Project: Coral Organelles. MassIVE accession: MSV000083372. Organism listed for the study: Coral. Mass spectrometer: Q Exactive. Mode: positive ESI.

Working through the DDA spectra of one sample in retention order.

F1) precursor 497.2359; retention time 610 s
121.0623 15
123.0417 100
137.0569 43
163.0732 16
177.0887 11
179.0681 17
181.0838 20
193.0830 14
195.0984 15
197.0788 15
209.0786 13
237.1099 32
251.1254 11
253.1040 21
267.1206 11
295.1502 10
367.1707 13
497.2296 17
Fragment formulas: 237.1099 C11H18NaO4+, 137.0569 C6H10NaO2+. C23H38NaO10+; most likely C23H38O10 as [M+Na]+. No structure assigned. Confidence 0.92.

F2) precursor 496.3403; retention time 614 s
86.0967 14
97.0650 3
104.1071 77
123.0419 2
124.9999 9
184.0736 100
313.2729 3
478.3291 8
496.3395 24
Fragments: 184.0736 C5H15NO4P+, 104.1071 C5H14NO+. [M+H]+ of LPC 16:0, C24H50NO7P (rule-based lipid annotation).

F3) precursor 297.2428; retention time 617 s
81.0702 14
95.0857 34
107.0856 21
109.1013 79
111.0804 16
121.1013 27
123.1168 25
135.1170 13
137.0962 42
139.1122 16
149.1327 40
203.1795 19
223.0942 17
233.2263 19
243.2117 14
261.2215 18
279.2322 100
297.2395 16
Fragments: 279.2322 C18H31O2+, 149.1327 C11H17+, 137.0962 C9H13O+, 121.1013 C9H13+, 109.1013 C8H13+, 95.0857 C7H11+. The ion is C18H33O3+. Confidence 1.00.

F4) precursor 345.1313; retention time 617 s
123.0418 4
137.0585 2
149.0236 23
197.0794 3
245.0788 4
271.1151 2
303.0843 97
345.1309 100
Main product ions: 303.0843 C14H16NaO6+, 245.0788 C12H14NaO4+, 149.0236 C8H5O3+. C17H22NaO6+; most likely C17H22O6 as [M+Na]+. No structure assigned. Likely class: Benzene and substituted derivatives. Confidence 1.00.

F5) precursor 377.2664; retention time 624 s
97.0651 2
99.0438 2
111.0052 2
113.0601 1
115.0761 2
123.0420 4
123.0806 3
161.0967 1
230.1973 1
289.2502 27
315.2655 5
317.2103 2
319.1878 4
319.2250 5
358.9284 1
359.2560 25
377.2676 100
Fragment formulas: 359.2560 C21H36NaO3+, 319.2250 C18H32NaO3+, 315.2655 C20H36NaO+, 289.2502 C18H34NaO+. C21H38NaO4+; most likely C21H38O4 as [M+Na]+. No structure assigned. Confidence 0.95.
Structure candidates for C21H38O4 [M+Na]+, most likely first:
- Rioprostil, CCCCC(C)(O)CC=CC1C(O)CC(=O)C1CCCCCCCO (12%)
- CCCCC(CC)CC(C)=CC1(CC)CC(CC)C(CC(=O)O)OO1 (6%)
- something else (82%)

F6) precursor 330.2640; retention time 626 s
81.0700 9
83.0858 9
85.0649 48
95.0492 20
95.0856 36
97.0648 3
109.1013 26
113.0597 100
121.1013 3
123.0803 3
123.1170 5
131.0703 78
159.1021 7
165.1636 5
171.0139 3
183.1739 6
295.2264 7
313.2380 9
Main product ions: 131.0703 C6H11O3+, 113.0597 C6H9O2+. The ion is C18H36NO4+. Confidence 1.00.

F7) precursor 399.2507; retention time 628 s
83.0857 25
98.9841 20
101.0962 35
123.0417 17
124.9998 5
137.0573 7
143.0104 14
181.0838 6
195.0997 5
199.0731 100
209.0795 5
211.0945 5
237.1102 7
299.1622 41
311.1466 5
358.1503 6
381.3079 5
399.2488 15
Fragment formulas: 299.1622 C12H28O6P+, 199.0731 C6H16O5P+, 101.0962 C6H13O+. Best structure, with high confidence: Tri(butoxyethyl)phosphate, CCCCOCCOP(=O)(OCCOCCCC)OCCOCCCC (C18H39O7P, [M+H]+). Likely class: Organic phosphoric acids and derivatives. Confidence 0.91.
Structure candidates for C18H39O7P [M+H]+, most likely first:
- Tri(butoxyethyl)phosphate, CCCCOCCOP(=O)(OCCOCCCC)OCCOCCCC (91%)
- something else (9%)

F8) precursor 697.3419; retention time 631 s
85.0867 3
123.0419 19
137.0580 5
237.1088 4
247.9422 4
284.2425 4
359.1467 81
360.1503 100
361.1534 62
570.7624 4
Not annotated.

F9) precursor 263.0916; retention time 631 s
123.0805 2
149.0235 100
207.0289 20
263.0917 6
Fragments: 207.0289 C10H7O5+, 149.0235 C8H5O3+. The ion is C14H15O5+. Confidence 0.99.

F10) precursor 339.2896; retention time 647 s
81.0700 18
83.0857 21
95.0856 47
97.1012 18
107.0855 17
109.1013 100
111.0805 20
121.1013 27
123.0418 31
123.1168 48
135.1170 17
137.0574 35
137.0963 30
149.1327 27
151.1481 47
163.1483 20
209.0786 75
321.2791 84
The ion is C21H39O3+. Confidence 0.99.

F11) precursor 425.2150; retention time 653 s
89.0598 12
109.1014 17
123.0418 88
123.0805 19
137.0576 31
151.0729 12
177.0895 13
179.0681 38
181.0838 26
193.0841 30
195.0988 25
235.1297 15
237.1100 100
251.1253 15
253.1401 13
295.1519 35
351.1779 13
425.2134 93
Fragments: 295.1519 C14H24NaO5+, 237.1100 C11H18NaO4+, 179.0681 C8H12NaO3+, 137.0576 C6H10NaO2+. C20H34NaO8+; most likely C20H34O8 as [M+Na]+. No structure assigned. Confidence 0.91.

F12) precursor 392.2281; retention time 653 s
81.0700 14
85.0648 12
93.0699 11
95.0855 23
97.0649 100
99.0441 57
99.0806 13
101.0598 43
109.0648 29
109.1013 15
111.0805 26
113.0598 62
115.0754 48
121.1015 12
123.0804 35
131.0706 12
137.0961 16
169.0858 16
Peaks explained: 115.0754 C6H11O2+, 113.0598 C6H9O2+, 99.0441 C5H7O2+, 97.0649 C6H9O+. Best ion formula, uncertain: C18H34NO8+. Confidence 0.64.

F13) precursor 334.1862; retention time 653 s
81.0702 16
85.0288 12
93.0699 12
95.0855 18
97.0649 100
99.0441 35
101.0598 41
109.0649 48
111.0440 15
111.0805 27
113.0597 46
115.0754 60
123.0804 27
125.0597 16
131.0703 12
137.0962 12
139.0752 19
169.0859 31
Peaks explained: 115.0754 C6H11O2+, 113.0597 C6H9O2+, 109.0649 C7H9O+, 97.0649 C6H9O+. The ion is C15H28NO7+. Confidence 0.97.

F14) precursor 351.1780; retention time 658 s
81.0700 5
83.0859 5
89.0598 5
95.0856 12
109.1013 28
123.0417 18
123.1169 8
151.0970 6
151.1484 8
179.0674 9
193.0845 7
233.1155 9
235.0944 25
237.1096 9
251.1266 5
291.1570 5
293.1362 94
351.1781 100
Assigned ions: 293.1362 C14H22NaO5+, 109.1013 C8H13+. C17H28NaO6+; most likely C17H28O6 as [M+Na]+. No structure assigned. Confidence 0.90.

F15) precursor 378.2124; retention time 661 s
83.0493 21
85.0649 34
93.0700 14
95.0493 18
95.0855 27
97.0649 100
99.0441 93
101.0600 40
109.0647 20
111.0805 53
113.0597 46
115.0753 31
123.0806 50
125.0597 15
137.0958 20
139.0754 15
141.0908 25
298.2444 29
Fragment formulas: 99.0441 C5H7O2+, 97.0649 C6H9O+. The ion is C17H32NO8+. Confidence 0.95.
Structure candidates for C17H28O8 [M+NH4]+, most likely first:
- C(OCC(COCC1CO1)(COCC1CO1)COCC1CO1)C1CO1 (25%)
- something else (75%)

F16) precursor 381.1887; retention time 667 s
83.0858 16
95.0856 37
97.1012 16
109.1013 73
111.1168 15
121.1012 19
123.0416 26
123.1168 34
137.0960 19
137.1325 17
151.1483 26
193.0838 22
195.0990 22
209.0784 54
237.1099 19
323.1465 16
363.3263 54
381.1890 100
Fragments: 209.0784 C9H14NaO4+, 109.1013 C8H13+. C18H30NaO7+; most likely C18H30O7 as [M+Na]+. No structure assigned. Confidence 0.90.

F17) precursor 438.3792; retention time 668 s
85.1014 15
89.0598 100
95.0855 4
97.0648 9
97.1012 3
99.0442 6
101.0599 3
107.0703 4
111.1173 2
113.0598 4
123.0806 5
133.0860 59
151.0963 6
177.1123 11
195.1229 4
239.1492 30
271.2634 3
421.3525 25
C23H52NO6+; most likely C23H48O6 as [M+NH4]+. No structure assigned. Likely class: Organooxygen compounds. Confidence 0.97.
Structure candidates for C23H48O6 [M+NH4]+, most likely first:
- 2-[2-[2-[2-(2-tridecoxyethoxy)ethoxy]ethoxy]ethoxy]ethanol, CCCCCCCCCCCCCOCCOCCOCCOCCOCCO (30%)
- something else (70%)

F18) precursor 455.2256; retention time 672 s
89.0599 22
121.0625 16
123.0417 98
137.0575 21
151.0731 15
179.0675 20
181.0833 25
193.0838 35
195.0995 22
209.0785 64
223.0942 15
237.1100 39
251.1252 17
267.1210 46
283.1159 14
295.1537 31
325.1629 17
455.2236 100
Main product ions: 267.1210 C12H20NaO5+, 237.1100 C11H18NaO4+, 209.0785 C9H14NaO4+, 193.0838 C9H14NaO3+. C21H36NaO9+; most likely C21H36O9 as [M+Na]+. No structure assigned. Confidence 0.91.

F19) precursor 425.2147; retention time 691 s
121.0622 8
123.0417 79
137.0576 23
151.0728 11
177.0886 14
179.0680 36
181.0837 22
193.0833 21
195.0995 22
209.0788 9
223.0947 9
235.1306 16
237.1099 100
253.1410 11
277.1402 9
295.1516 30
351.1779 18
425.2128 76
Fragment formulas: 237.1099 C11H18NaO4+, 179.0680 C8H12NaO3+. C20H34NaO8+; most likely C20H34O8 as [M+Na]+. No structure assigned. Confidence 0.93.

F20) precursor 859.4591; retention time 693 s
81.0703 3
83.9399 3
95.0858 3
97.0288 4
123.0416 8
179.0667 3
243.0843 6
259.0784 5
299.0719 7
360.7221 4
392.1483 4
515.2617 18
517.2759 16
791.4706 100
Unknown.

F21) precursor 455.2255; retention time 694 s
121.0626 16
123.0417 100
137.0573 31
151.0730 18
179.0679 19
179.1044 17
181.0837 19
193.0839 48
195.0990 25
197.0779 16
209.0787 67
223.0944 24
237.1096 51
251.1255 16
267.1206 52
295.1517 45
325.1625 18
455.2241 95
Assigned ions: 295.1517 C14H24NaO5+, 267.1206 C12H20NaO5+, 237.1096 C11H18NaO4+, 209.0787 C9H14NaO4+, 193.0839 C9H14NaO3+, 137.0573 C6H10NaO2+. C21H36NaO9+; most likely C21H36O9 as [M+Na]+. No structure assigned. Confidence 0.92.

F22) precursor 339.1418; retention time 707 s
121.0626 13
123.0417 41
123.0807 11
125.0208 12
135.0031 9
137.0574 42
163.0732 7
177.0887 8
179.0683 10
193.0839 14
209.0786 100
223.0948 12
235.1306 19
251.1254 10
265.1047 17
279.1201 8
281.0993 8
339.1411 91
Assigned ions: 265.1047 C12H18NaO5+, 235.1306 C12H20NaO3+, 209.0786 C9H14NaO4+, 193.0839 C9H14NaO3+, 137.0574 C6H10NaO2+, 121.0626 C6H10NaO+. C15H24NaO7+; most likely C15H24O7 as [M+Na]+. No structure assigned. Confidence 0.90.

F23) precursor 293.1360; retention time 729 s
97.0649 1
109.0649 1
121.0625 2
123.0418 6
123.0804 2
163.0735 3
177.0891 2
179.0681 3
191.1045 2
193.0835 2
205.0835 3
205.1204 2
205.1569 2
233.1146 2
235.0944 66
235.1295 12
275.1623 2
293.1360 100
Main product ions: 235.0944 C11H16NaO4+, 205.0835 C10H14NaO3+, 179.0681 C8H12NaO3+, 163.0735 C8H12NaO2+. C14H22NaO5+; most likely C14H22O5 as [M+Na]+. No structure assigned. Confidence 0.97.

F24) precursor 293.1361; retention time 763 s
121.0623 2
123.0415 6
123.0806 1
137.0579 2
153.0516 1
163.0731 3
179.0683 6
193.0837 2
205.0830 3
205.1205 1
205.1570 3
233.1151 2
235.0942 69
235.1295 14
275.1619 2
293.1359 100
Assigned ions: 235.0942 C11H16NaO4+, 179.0683 C8H12NaO3+. C14H22NaO5+; most likely C14H22O5 as [M+Na]+. No structure assigned. Confidence 0.98.

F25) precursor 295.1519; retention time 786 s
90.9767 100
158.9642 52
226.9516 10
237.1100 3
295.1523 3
Unknown.

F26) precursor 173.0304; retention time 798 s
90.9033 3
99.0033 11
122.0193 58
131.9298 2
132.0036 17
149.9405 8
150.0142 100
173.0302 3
Unassigned.

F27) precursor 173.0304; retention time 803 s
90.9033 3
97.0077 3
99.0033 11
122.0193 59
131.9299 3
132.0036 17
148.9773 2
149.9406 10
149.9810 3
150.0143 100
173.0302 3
Unassigned.

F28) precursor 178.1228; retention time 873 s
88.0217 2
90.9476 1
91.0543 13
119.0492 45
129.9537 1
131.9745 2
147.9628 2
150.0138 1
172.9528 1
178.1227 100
Peaks explained: 119.0492 C8H7O+, 91.0543 C7H7+. The ion is C11H16NO+. Confidence 1.00.
Structure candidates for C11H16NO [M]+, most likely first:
- trimethyl(phenacyl)azanium, C[N+](C)(C)CC(=O)c1ccccc1 (51%)
- something else (49%)
